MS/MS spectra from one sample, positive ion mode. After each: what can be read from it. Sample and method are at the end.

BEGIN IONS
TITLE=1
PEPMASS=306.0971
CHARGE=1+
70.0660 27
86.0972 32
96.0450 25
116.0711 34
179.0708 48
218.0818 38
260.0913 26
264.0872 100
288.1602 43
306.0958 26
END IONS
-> Ion formula C15H16NO6+; adduct and structure open. Estimated probability 0.99. It comes off at 7.4 min.

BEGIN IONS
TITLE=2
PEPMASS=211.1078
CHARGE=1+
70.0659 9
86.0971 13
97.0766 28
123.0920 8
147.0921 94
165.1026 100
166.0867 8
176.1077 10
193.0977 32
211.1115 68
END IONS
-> Ion formula C10H15N2O3+; adduct and structure open. Estimated probability 0.99. It comes off at 7.4 min.

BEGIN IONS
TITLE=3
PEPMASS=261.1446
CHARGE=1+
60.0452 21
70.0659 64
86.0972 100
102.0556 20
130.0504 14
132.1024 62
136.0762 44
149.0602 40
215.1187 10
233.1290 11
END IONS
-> C11H21N2O5+; most likely C11H20N2O5 as [M+H]+. No structure assigned. Class: Carboxylic acids and derivatives. Estimated probability 0.97. It comes off at 7.4 min.

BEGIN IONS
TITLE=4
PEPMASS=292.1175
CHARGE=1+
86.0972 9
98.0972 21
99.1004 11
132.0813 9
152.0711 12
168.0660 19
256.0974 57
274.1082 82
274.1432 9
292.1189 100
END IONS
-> Ion formula C15H18NO5+; adduct and structure open. Estimated probability 0.99. It comes off at 7.4 min.

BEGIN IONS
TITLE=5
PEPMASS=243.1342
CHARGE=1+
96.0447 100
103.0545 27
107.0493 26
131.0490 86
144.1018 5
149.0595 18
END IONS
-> Ion formula C11H19N2O4+; adduct and structure open. This ion alone may not settle the call. Estimated probability 0.90. It comes off at 7.4 min.

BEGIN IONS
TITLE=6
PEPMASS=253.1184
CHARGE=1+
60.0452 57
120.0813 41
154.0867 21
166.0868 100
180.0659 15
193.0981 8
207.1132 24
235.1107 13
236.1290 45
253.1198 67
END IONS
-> Ion formula C12H17N2O4+; adduct and structure open. Class: Carboxylic acids and derivatives. Estimated probability 1.00. It comes off at 7.4 min.

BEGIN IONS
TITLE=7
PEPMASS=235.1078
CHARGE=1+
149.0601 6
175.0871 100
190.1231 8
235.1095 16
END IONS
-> C12H15N2O3+; most likely C12H14N2O3 as [M+H]+. No structure assigned. Estimated probability 0.78. It comes off at 7.4 min.

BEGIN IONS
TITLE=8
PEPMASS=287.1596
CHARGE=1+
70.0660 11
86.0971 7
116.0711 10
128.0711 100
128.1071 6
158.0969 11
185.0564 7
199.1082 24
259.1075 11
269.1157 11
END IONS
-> C13H23N2O5+; most likely C13H22N2O5 as [M+H]+. No structure assigned. Class: Carboxylic acids and derivatives. Estimated probability 0.95. It comes off at 7.5 min.

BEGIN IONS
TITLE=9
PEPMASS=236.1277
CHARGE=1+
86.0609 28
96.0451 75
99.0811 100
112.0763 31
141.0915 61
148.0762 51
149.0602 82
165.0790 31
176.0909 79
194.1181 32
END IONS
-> Ion formula C13H18NO3+; adduct and structure open. Estimated probability 0.99. It comes off at 7.5 min.

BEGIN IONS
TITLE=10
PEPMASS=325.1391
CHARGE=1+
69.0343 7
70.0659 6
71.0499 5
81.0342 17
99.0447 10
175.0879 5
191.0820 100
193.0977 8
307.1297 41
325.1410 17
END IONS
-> Ion formula C15H21N2O6+; adduct and structure open. Estimated probability 1.00. It comes off at 7.5 min.

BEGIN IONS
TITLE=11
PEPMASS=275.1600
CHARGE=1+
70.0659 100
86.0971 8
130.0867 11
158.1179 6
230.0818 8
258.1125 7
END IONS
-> C12H23N2O5+; most likely C12H22N2O5 as [M+H]+. No structure assigned. Class: Carboxylic acids and derivatives. Estimated probability 0.96. It comes off at 7.5 min.

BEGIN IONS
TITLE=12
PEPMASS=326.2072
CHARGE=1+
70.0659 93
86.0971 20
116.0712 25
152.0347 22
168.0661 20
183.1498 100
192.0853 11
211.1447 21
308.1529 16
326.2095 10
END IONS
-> C16H28N3O4+; most likely C16H27N3O4 as [M+H]+. No structure assigned. Class: Carboxylic acids and derivatives. Estimated probability 0.91. It comes off at 7.5 min.
Structure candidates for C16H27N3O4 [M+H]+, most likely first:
  Pro-Leu-Pro, CC(C)CC(NC(=O)C1CCCN1)C(=O)N1CCCC1C(=O)O 21%
  Pro-Ile-Pro, CCC(C)C(NC(=O)C1CCCN1)C(=O)N1CCCC1C(=O)O 18%
  other 61%

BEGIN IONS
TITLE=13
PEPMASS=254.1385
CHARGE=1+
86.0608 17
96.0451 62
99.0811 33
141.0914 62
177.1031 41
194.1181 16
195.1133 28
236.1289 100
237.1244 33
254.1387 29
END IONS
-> Ion formula C13H20NO4+; adduct and structure open. Estimated probability 0.98. It comes off at 7.5 min.

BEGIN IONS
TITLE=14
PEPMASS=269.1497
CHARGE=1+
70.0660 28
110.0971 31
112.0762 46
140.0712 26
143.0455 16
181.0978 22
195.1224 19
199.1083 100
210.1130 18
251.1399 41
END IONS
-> Ion formula C13H21N2O4+; adduct and structure open. Estimated probability 0.99. It comes off at 7.5 min.

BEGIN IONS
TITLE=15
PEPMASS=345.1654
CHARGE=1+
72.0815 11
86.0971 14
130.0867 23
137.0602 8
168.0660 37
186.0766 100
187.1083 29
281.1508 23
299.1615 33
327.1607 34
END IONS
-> C15H25N2O7+; most likely C15H24N2O7 as [M+H]+. No structure assigned. Class: Carboxylic acids and derivatives. Estimated probability 0.97. It comes off at 7.5 min.

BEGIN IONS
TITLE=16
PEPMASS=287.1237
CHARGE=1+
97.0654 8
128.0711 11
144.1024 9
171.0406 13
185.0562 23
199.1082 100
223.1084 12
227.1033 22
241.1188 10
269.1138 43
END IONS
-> C12H19N2O6+; most likely C12H18N2O6 as [M+H]+. No structure assigned. Estimated probability 0.92. It comes off at 7.5 min.

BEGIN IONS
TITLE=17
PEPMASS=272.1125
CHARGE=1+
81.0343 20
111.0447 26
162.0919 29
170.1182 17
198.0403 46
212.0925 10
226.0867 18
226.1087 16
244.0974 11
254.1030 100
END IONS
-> C12H18NO6+; most likely C12H17NO6 as [M+H]+. No structure assigned. Estimated probability 0.95. It comes off at 7.5 min.

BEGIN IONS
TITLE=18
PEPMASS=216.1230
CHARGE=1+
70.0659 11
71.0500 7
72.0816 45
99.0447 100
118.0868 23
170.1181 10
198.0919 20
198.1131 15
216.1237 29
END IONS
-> Ion formula C10H18NO4+; adduct and structure open. Estimated probability 1.00. It comes off at 7.5 min.

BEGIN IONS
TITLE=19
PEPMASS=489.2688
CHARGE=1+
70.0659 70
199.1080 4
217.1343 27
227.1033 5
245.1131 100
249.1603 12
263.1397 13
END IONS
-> Unknown. It comes off at 7.6 min.

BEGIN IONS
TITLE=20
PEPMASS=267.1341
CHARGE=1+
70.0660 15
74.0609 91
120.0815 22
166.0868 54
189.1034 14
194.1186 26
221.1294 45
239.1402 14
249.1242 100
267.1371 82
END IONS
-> Ion formula C13H19N2O4+; adduct and structure open. Class: Carboxylic acids and derivatives. Estimated probability 1.00. It comes off at 7.6 min.

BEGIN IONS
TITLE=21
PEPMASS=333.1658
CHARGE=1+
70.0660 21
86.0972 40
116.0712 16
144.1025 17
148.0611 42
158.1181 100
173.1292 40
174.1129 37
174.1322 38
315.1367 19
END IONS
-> C14H25N2O7+; most likely C14H24N2O7 as [M+H]+. No structure assigned. Estimated probability 0.98. It comes off at 7.6 min.

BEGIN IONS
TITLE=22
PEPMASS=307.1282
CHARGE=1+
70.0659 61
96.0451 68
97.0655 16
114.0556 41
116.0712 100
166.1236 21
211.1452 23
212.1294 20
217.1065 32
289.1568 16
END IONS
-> Tentative composition C15H19N2O5+. Estimated probability 0.82. It comes off at 7.6 min.

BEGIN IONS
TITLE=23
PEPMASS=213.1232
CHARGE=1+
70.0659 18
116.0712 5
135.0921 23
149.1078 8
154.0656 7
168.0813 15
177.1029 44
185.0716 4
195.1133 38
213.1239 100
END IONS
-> Ion formula C10H17N2O3+; adduct and structure open. Class: Diazines. May be an in-source fragment. Estimated probability 1.00. It comes off at 7.6 min.

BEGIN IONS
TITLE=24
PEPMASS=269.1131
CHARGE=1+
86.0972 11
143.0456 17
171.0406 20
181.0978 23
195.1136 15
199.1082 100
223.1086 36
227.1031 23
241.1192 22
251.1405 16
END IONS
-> Ion formula C12H17N2O5+; adduct and structure open. Estimated probability 0.99. It comes off at 7.7 min.

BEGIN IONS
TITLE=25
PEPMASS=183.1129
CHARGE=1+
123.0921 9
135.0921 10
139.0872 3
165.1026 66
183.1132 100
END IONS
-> Ion formula C9H15N2O2+; adduct and structure open. Estimated probability 0.99. It comes off at 7.7 min.

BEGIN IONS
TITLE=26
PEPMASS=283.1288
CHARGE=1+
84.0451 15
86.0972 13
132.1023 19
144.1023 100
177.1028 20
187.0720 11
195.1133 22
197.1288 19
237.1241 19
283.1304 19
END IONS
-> Ion formula C13H19N2O5+; adduct and structure open. Estimated probability 0.97. It comes off at 7.7 min.

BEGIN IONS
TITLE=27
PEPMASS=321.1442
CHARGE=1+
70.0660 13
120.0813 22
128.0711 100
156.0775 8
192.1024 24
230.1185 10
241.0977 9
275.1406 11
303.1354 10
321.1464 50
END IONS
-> Ion formula C16H21N2O5+; adduct and structure open. Class: Carboxylic acids and derivatives. Estimated probability 1.00. It comes off at 7.7 min.

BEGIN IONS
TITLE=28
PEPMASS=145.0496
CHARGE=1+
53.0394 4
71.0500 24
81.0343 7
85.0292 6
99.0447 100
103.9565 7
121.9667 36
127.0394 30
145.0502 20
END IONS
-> Ion formula C6H9O4+; adduct and structure open. Estimated probability 1.00. It comes off at 7.7 min.

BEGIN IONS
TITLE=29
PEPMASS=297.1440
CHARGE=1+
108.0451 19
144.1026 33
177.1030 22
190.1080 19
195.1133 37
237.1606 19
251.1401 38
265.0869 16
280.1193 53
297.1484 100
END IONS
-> Unassigned. It comes off at 7.8 min.

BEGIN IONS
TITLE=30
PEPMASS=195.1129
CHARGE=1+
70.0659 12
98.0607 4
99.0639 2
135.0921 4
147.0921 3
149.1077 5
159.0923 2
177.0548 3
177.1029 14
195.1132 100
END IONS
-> Ion formula C10H15N2O2+; adduct and structure open. Estimated probability 0.99. It comes off at 7.8 min.

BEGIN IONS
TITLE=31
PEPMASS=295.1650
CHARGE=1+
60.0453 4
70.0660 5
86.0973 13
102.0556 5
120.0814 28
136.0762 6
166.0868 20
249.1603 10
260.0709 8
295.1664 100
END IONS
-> Ion formula C15H23N2O4+; adduct and structure open. Class: Carboxylic acids and derivatives. Estimated probability 0.99. It comes off at 7.8 min.

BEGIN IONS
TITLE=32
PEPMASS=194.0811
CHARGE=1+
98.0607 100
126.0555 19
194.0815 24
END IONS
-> Tentative composition C10H12NO3+. Estimated probability 0.71. It comes off at 7.8 min.

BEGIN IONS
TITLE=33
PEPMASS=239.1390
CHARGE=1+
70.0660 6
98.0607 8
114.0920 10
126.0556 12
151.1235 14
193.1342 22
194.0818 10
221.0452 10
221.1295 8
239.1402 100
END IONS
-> Ion formula C12H19N2O3+; adduct and structure open. Estimated probability 0.97. It comes off at 7.8 min.

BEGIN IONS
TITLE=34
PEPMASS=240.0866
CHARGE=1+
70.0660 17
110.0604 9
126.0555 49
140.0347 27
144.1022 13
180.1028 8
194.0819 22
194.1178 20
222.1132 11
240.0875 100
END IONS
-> C11H14NO5+; most likely C11H13NO5 as [M+H]+. No structure assigned. Estimated probability 0.84. It comes off at 7.8 min.

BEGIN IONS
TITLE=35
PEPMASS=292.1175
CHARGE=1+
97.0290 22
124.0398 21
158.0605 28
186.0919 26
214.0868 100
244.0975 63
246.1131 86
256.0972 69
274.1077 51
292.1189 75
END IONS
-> C15H18NO5+; most likely C15H17NO5 as [M+H]+. No structure assigned. Estimated probability 0.85. It comes off at 7.8 min.

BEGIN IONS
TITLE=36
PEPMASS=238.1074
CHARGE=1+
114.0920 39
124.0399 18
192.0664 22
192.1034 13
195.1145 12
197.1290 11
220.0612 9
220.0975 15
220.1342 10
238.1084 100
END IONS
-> Ion formula C12H16NO4+; adduct and structure open. Estimated probability 1.00. It comes off at 7.8 min.

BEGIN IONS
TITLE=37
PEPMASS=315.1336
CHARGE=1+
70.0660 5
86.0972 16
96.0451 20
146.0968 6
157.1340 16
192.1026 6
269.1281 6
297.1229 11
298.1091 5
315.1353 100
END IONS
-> Ion formula C17H19N2O4+; adduct and structure open. Estimated probability 0.94. It comes off at 7.8 min.

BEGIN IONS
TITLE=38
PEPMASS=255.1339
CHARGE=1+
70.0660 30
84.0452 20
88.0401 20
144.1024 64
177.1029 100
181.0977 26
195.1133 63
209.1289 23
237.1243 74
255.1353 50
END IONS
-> Ion formula C12H19N2O4+; adduct and structure open. Estimated probability 0.99. It comes off at 7.9 min.

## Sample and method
Source given for the study: cereal vinegar sediment (food)
Instrument: Q Exactive HF-X
Method: positive mode, HSS T3, Q Exactive HF-X
Material: cereal vinegar sediment
Extract: 80% methanol
Study: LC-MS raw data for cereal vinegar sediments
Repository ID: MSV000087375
